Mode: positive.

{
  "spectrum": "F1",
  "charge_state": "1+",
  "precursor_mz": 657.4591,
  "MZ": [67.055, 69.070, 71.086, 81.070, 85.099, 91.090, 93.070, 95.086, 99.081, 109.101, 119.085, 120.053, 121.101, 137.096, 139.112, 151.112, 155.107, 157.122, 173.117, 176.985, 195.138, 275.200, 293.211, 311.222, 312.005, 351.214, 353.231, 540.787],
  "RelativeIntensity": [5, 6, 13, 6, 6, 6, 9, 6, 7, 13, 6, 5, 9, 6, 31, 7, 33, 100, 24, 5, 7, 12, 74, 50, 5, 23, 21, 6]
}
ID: Composition C36H65O10+; not identified further. RT = 525 s.
Peak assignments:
  67.055 = C5H7+
  69.070 = C5H9+
  71.086 = C5H11+
  81.070 = C6H9+
  93.070 = C7H9+
  95.086 = C7H11+
  99.081 = C6H11O+
  109.101 = C8H13+
  119.085 = C9H11+
  137.096 = C9H13O+
  139.112 = C9H15O+
  151.112 = C10H15O+
  155.107 = C9H15O2+
  157.122 = C9H17O2+
  173.117 = C9H17O3+
  195.138 = C12H19O2+
  293.211 = C18H29O3+
  311.222 = C18H31O4+

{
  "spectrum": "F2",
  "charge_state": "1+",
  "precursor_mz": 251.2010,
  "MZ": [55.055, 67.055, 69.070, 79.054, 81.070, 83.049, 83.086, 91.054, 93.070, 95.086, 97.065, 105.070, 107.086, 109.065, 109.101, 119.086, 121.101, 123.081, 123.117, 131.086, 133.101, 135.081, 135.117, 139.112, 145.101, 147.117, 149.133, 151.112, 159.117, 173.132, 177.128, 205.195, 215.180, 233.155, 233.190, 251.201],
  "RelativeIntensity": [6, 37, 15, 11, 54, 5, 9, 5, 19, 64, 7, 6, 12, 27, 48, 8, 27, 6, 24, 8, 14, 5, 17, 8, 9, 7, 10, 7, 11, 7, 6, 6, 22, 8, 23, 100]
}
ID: Composition C16H27O2+; not identified further. Class: Fatty Acyls. RT = 527 s.
Peak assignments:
  55.055 = C4H7+
  67.055 = C5H7+
  69.070 = C5H9+
  79.054 = C6H7+
  81.070 = C6H9+
  83.049 = C5H7O+
  83.086 = C6H11+
  91.054 = C7H7+
  93.070 = C7H9+
  95.086 = C7H11+
  97.065 = C6H9O+
  105.070 = C8H9+
  107.086 = C8H11+
  109.065 = C7H9O+
  109.101 = C8H13+
  119.086 = C9H11+
  123.081 = C8H11O+
  123.117 = C9H15+
  131.086 = C10H11+
  135.081 = C9H11O+
  139.112 = C9H15O+
  147.117 = C11H15+
  149.133 = C11H17+
  151.112 = C10H15O+
  173.132 = C13H17+
  177.128 = C12H17O+
  205.195 = C15H25+
  215.180 = C16H23+
  233.190 = C16H25O+
  251.201 = C16H27O2+ precursor

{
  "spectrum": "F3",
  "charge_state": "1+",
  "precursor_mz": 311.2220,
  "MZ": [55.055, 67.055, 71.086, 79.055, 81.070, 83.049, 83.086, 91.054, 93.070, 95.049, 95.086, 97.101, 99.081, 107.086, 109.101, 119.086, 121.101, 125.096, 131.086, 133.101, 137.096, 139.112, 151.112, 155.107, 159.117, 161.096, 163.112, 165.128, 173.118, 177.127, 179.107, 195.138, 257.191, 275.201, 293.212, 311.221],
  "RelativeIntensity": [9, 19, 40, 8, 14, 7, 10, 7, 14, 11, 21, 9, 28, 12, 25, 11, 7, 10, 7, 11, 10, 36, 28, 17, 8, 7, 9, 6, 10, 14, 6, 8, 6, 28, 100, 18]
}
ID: Composition C18H31O4+; not identified further. RT = 527 s.
Peak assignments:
  55.055 = C4H7+
  67.055 = C5H7+
  71.086 = C5H11+
  79.055 = C6H7+
  81.070 = C6H9+
  83.049 = C5H7O+
  83.086 = C6H11+
  91.054 = C7H7+
  93.070 = C7H9+
  95.049 = C6H7O+
  95.086 = C7H11+
  97.101 = C7H13+
  99.081 = C6H11O+
  107.086 = C8H11+
  109.101 = C8H13+
  119.086 = C9H11+
  125.096 = C8H13O+
  131.086 = C10H11+
  137.096 = C9H13O+
  139.112 = C9H15O+
  151.112 = C10H15O+
  155.107 = C9H15O2+
  159.117 = C12H15+
  161.096 = C11H13O+
  163.112 = C11H15O+
  165.128 = C11H17O+
  173.118 = C9H17O3+
  177.127 = C12H17O+
  179.107 = C11H15O2+
  195.138 = C12H19O2+
  257.191 = C18H25O+
  275.201 = C18H27O2+
  293.212 = C18H29O3+
  311.221 = C18H31O4+ precursor

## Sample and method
MS platform: Q Exactive
Material: Pickles
Method: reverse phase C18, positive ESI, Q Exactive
Extract: methanol-water 1:1
Data set: Burger ingredients common human diet
